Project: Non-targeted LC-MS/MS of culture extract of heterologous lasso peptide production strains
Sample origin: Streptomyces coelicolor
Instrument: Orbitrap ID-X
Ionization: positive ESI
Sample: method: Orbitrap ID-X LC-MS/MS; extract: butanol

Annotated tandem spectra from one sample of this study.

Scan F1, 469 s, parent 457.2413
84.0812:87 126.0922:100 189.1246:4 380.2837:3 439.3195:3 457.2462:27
Unknown.

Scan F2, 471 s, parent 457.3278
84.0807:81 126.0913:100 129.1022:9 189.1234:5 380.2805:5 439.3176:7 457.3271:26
C24H45N2O6+; most likely C24H44N2O6 as [M+H]+. No structure assigned.
Assigned peaks: m/z 84.0807 C5H10N+; m/z 126.0913 C7H12NO+; m/z 129.1022 C6H13N2O+; m/z 189.1234 C8H17N2O3+; m/z 380.2805 C22H38NO4+; m/z 439.3176 C24H43N2O5+; m/z 457.3271 C24H45N2O6+ (precursor)
Structure candidates for C24H44N2O6 [M+H]+, most likely first: CC(=O)NCCCCC(NC(=O)CCCCCCCCCCCCCCC(=O)O)C(=O)O (in silico): 0.06; CC(=O)NC(CCCCNC(=O)CCCCCCCCCCCCCCC(=O)O)C(=O)O (in silico): 0.06; not listed: 0.88

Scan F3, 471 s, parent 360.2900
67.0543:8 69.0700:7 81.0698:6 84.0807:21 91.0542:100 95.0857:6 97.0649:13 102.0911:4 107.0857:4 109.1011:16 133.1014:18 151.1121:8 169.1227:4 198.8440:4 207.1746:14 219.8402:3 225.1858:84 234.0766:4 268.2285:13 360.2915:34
Composition C23H38NO2+; not identified further.
Assigned peaks: m/z 67.0543 C5H7+; m/z 69.0700 C5H9+; m/z 81.0698 C6H9+; m/z 84.0807 C5H10N+; m/z 91.0542 C7H7+; m/z 95.0857 C7H11+; m/z 97.0649 C6H9O+; m/z 102.0911 C5H12NO+; m/z 107.0857 C8H11+; m/z 109.1011 C8H13+; m/z 133.1014 C10H13+; m/z 151.1121 C10H15O+; m/z 207.1746 C14H23O+; m/z 225.1858 C14H25O2+; m/z 360.2915 C23H38NO2+ (precursor)

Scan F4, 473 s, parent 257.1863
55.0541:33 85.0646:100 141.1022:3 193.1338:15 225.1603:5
C13H25N2O3+; most likely C13H24N2O3 as [M+H]+. No structure assigned.
Assigned peaks: m/z 55.0541 C4H7+; m/z 85.0646 C5H9O+; m/z 193.1338 C11H17N2O+; m/z 225.1603 C12H21N2O2+

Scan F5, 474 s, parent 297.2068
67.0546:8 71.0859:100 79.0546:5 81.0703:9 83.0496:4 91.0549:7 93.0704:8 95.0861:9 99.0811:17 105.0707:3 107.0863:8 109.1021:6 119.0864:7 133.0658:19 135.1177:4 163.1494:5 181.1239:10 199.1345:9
Composition C17H29O4+; not identified further.
Assigned peaks: m/z 67.0546 C5H7+; m/z 71.0859 C5H11+; m/z 79.0546 C6H7+; m/z 81.0703 C6H9+; m/z 83.0496 C5H7O+; m/z 91.0549 C7H7+; m/z 93.0704 C7H9+; m/z 95.0861 C7H11+; m/z 99.0811 C6H11O+; m/z 107.0863 C8H11+; m/z 109.1021 C8H13+; m/z 119.0864 C9H11+; m/z 133.0658 C9H9O+

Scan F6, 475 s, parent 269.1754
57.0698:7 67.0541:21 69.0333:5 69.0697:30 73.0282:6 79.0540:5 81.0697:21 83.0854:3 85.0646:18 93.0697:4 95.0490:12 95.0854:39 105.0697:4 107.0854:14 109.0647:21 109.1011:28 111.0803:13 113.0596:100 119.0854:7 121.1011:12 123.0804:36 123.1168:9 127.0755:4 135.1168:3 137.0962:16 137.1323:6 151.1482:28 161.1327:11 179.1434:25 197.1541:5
C15H25O4+; most likely C15H24O4 as [M+H]+. No structure assigned.
Assigned peaks: m/z 57.0698 C4H9+; m/z 67.0541 C5H7+; m/z 69.0333 C4H5O+; m/z 69.0697 C5H9+; m/z 73.0282 C3H5O2+; m/z 79.0540 C6H7+; m/z 81.0697 C6H9+; m/z 85.0646 C5H9O+; m/z 93.0697 C7H9+; m/z 95.0490 C6H7O+; m/z 95.0854 C7H11+; m/z 107.0854 C8H11+; m/z 109.0647 C7H9O+; m/z 109.1011 C8H13+; m/z 111.0803 C7H11O+; m/z 113.0596 C6H9O2+; m/z 119.0854 C9H11+; m/z 121.1011 C9H13+; m/z 123.0804 C8H11O+; m/z 123.1168 C9H15+; m/z 137.0962 C9H13O+; m/z 137.1323 C10H17+; m/z 151.1482 C11H19+; m/z 161.1327 C12H17+; m/z 179.1434 C12H19O+; m/z 197.1541 C12H21O2+

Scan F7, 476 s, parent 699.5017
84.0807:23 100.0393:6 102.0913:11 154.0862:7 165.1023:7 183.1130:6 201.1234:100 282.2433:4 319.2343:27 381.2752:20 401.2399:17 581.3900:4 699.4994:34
C35H67N6O8+; most likely C35H66N6O8 as [M+H]+. No structure assigned. Class: Fatty Acyls.
Assigned peaks: m/z 84.0807 C5H10N+; m/z 100.0393 C4H6NO2+; m/z 102.0913 C5H12NO+; m/z 154.0862 C8H12NO2+; m/z 165.1023 C9H13N2O+; m/z 183.1130 C9H15N2O2+; m/z 201.1234 C9H17N2O3+; m/z 282.2433 C17H32NO2+; m/z 319.2343 C14H31N4O4+; m/z 401.2399 C18H33N4O6+; m/z 581.3900 C30H53N4O7+; m/z 699.4994 C35H67N6O8+ (precursor)
Structure candidates for C35H66N6O8 [M+H]+, most likely first: CCCCCCCCC=CCC(=O)N(O)CCCCCNC(=O)CCC(=O)N(O)CCCCCNC(=O)CCC(=O)N(O)CCCCCN: 0.14; not listed: 0.86

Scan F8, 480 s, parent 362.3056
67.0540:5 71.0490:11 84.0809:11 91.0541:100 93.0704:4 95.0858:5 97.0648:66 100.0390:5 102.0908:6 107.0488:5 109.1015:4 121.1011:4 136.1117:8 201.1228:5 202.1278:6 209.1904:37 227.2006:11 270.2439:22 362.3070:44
Composition C23H40NO2+; not identified further.
Assigned peaks: m/z 67.0540 C5H7+; m/z 71.0490 C4H7O+; m/z 84.0809 C5H10N+; m/z 91.0541 C7H7+; m/z 95.0858 C7H11+; m/z 97.0648 C6H9O+; m/z 100.0390 C4H6NO2+; m/z 102.0908 C5H12NO+; m/z 107.0488 C7H7O+; m/z 109.1015 C8H13+; m/z 121.1011 C9H13+; m/z 136.1117 C9H14N+; m/z 209.1904 C14H25O+; m/z 227.2006 C14H27O2+; m/z 270.2439 C16H32NO2+; m/z 362.3070 C23H40NO2+ (precursor)

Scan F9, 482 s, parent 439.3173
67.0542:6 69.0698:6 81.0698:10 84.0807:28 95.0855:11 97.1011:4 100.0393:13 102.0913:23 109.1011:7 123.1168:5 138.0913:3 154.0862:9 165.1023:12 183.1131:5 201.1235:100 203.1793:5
Composition C24H43N2O5+; not identified further. This ion alone may not settle the call.
Assigned peaks: m/z 67.0542 C5H7+; m/z 69.0698 C5H9+; m/z 81.0698 C6H9+; m/z 84.0807 C5H10N+; m/z 95.0855 C7H11+; m/z 100.0393 C4H6NO2+; m/z 102.0913 C5H12NO+; m/z 109.1011 C8H13+; m/z 123.1168 C9H15+; m/z 154.0862 C8H12NO2+; m/z 165.1023 C9H13N2O+; m/z 183.1131 C9H15N2O2+; m/z 201.1235 C9H17N2O3+; m/z 203.1793 C15H23+

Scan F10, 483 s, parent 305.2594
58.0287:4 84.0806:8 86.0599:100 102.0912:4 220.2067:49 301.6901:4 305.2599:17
C19H33N2O+; most likely C19H32N2O as [M+H]+. No structure assigned.
Assigned peaks: m/z 58.0287 C2H4NO+; m/z 84.0806 C5H10N+; m/z 86.0599 C4H8NO+; m/z 220.2067 C15H26N+; m/z 305.2599 C19H33N2O+ (precursor)

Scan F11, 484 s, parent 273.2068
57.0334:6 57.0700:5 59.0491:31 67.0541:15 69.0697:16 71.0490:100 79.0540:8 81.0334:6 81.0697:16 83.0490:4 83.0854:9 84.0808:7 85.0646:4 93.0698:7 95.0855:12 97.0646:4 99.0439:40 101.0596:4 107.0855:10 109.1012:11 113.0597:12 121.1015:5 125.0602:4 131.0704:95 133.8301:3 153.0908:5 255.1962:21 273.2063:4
C15H29O4+; most likely C15H28O4 as [M+H]+. No structure assigned.
Assigned peaks: m/z 57.0334 C3H5O+; m/z 57.0700 C4H9+; m/z 59.0491 C3H7O+; m/z 67.0541 C5H7+; m/z 69.0697 C5H9+; m/z 71.0490 C4H7O+; m/z 79.0540 C6H7+; m/z 81.0334 C5H5O+; m/z 81.0697 C6H9+; m/z 83.0854 C6H11+; m/z 85.0646 C5H9O+; m/z 93.0698 C7H9+; m/z 95.0855 C7H11+; m/z 99.0439 C5H7O2+; m/z 107.0855 C8H11+; m/z 109.1012 C8H13+; m/z 113.0597 C6H9O2+; m/z 121.1015 C9H13+; m/z 125.0602 C7H9O2+; m/z 131.0704 C6H11O3+; m/z 255.1962 C15H27O3+; m/z 273.2063 C15H29O4+ (precursor)

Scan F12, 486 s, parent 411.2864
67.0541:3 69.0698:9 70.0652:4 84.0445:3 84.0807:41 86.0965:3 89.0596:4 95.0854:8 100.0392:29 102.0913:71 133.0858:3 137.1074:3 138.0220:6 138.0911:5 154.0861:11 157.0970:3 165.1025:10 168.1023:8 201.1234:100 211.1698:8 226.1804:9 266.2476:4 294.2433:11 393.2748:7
Best formula C22H38N2O5 as [M+H]+; not identified further.
Assigned peaks: m/z 69.0698 C5H9+; m/z 84.0807 C5H10N+; m/z 95.0854 C7H11+; m/z 100.0392 C4H6NO2+; m/z 102.0913 C5H12NO+; m/z 138.0911 C8H12NO+; m/z 154.0861 C8H12NO2+; m/z 165.1025 C9H13N2O+; m/z 168.1023 C9H14NO2+; m/z 201.1234 C9H17N2O3+; m/z 211.1698 C13H23O2+; m/z 226.1804 C13H24NO2+; m/z 294.2433 C18H32NO2+; m/z 393.2748 C22H37N2O4+

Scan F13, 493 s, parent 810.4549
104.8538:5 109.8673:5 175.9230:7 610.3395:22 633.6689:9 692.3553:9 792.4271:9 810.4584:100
No confident match or formula.

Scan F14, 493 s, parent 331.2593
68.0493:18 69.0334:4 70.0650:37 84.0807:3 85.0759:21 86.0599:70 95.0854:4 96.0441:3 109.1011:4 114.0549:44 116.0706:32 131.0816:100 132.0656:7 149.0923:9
C17H35N2O4+; most likely C17H34N2O4 as [M+H]+. No structure assigned.
Assigned peaks: m/z 68.0493 C4H6N+; m/z 69.0334 C4H5O+; m/z 70.0650 C4H8N+; m/z 85.0759 C4H9N2+; m/z 86.0599 C4H8NO+; m/z 95.0854 C7H11+; m/z 109.1011 C8H13+; m/z 114.0549 C5H8NO2+; m/z 116.0706 C5H10NO2+; m/z 131.0816 C5H11N2O2+; m/z 132.0656 C5H10NO3+; m/z 149.0923 C5H13N2O3+

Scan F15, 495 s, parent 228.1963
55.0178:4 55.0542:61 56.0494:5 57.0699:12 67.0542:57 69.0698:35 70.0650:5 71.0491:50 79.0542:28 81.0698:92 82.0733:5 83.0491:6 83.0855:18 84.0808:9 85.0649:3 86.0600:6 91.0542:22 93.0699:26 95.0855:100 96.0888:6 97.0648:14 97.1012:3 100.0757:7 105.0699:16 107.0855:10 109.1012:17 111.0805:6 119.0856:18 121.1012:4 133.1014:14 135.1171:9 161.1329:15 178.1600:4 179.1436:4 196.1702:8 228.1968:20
Composition C13H26NO2+; not identified further.
Assigned peaks: m/z 55.0542 C4H7+; m/z 56.0494 C3H6N+; m/z 57.0699 C4H9+; m/z 67.0542 C5H7+; m/z 69.0698 C5H9+; m/z 70.0650 C4H8N+; m/z 71.0491 C4H7O+; m/z 79.0542 C6H7+; m/z 81.0698 C6H9+; m/z 83.0491 C5H7O+; m/z 83.0855 C6H11+; m/z 84.0808 C5H10N+; m/z 86.0600 C4H8NO+; m/z 91.0542 C7H7+; m/z 93.0699 C7H9+; m/z 95.0855 C7H11+; m/z 97.0648 C6H9O+; m/z 100.0757 C5H10NO+; m/z 105.0699 C8H9+; m/z 107.0855 C8H11+; m/z 109.1012 C8H13+; m/z 111.0805 C7H11O+; m/z 119.0856 C9H11+; m/z 121.1012 C9H13+; m/z 133.1014 C10H13+; m/z 135.1171 C10H15+; m/z 161.1329 C12H17+; m/z 196.1702 C12H22NO+; m/z 228.1968 C13H26NO2+ (precursor)

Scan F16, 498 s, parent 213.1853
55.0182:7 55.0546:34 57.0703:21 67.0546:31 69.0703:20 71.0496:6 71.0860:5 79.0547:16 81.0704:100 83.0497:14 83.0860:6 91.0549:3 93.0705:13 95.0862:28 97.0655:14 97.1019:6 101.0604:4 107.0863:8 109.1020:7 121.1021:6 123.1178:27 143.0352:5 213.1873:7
Composition C13H25O2+; not identified further.
Assigned peaks: m/z 55.0182 C3H3O+; m/z 55.0546 C4H7+; m/z 57.0703 C4H9+; m/z 67.0546 C5H7+; m/z 69.0703 C5H9+; m/z 71.0496 C4H7O+; m/z 71.0860 C5H11+; m/z 79.0547 C6H7+; m/z 81.0704 C6H9+; m/z 83.0497 C5H7O+; m/z 83.0860 C6H11+; m/z 93.0705 C7H9+; m/z 95.0862 C7H11+; m/z 97.0655 C6H9O+; m/z 97.1019 C7H13+; m/z 101.0604 C5H9O2+; m/z 107.0863 C8H11+; m/z 109.1020 C8H13+; m/z 123.1178 C9H15+; m/z 213.1873 C13H25O2+ (precursor)

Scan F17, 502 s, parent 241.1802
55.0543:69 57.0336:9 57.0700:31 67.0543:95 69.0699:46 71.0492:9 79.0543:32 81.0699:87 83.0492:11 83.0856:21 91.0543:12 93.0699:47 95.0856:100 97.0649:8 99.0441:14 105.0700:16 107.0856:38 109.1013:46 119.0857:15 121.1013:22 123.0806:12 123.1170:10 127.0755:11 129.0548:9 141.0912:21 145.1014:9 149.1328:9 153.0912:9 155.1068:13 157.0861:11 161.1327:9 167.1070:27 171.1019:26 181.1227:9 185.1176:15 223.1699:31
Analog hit: 12-Hydroxy lauric acid | O=C(O)CCCCCCCCCCCO | [M+H-H2O]+ | delta +42.0106 | +C2H2O. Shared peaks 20, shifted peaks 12. That gives C14H25O3+. The link is tentative.
Assigned peaks: m/z 55.0543 C4H7+; m/z 57.0336 C3H5O+; m/z 57.0700 C4H9+; m/z 67.0543 C5H7+; m/z 69.0699 C5H9+; m/z 71.0492 C4H7O+; m/z 79.0543 C6H7+; m/z 81.0699 C6H9+; m/z 83.0492 C5H7O+; m/z 83.0856 C6H11+; m/z 91.0543 C7H7+; m/z 93.0699 C7H9+; m/z 95.0856 C7H11+; m/z 97.0649 C6H9O+; m/z 99.0441 C5H7O2+; m/z 105.0700 C8H9+; m/z 107.0856 C8H11+; m/z 109.1013 C8H13+; m/z 121.1013 C9H13+; m/z 123.0806 C8H11O+; m/z 123.1170 C9H15+; m/z 127.0755 C7H11O2+; m/z 141.0912 C8H13O2+; m/z 153.0912 C9H13O2+; m/z 157.0861 C8H13O3+; m/z 167.1070 C10H15O2+; m/z 171.1019 C9H15O3+; m/z 181.1227 C11H17O2+; m/z 185.1176 C10H17O3+; m/z 223.1699 C14H23O2+

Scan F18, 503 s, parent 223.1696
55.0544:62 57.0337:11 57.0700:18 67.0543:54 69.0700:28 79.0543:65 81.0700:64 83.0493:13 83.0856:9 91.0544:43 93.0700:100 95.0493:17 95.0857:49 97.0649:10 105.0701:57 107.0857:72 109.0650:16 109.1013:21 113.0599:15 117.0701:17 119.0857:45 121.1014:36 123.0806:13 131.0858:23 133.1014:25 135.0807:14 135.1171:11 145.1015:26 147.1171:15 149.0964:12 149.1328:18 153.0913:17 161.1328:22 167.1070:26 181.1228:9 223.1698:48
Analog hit: b-Caryophyllene oxide | C=C1CCC2OC2(C)CCC2C1CC2(C)C | [M+H]+ | delta +1.9793 | +O -CH2. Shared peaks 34, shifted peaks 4. That gives C14H22O2 ([M+H]+). The formula is firmer than the structure. May be an in-source fragment of F17.
Assigned peaks: m/z 55.0544 C4H7+; m/z 57.0337 C3H5O+; m/z 57.0700 C4H9+; m/z 67.0543 C5H7+; m/z 69.0700 C5H9+; m/z 79.0543 C6H7+; m/z 81.0700 C6H9+; m/z 83.0493 C5H7O+; m/z 83.0856 C6H11+; m/z 91.0544 C7H7+; m/z 93.0700 C7H9+; m/z 95.0493 C6H7O+; m/z 95.0857 C7H11+; m/z 97.0649 C6H9O+; m/z 105.0701 C8H9+; m/z 107.0857 C8H11+; m/z 109.0650 C7H9O+; m/z 109.1013 C8H13+; m/z 113.0599 C6H9O2+; m/z 117.0701 C9H9+; m/z 119.0857 C9H11+; m/z 121.1014 C9H13+; m/z 123.0806 C8H11O+; m/z 133.1014 C10H13+; m/z 135.0807 C9H11O+; m/z 135.1171 C10H15+; m/z 145.1015 C11H13+; m/z 147.1171 C11H15+; m/z 149.0964 C10H13O+; m/z 149.1328 C11H17+; m/z 153.0913 C9H13O2+; m/z 161.1328 C12H17+; m/z 167.1070 C10H15O2+; m/z 223.1698 C14H23O2+ (precursor)
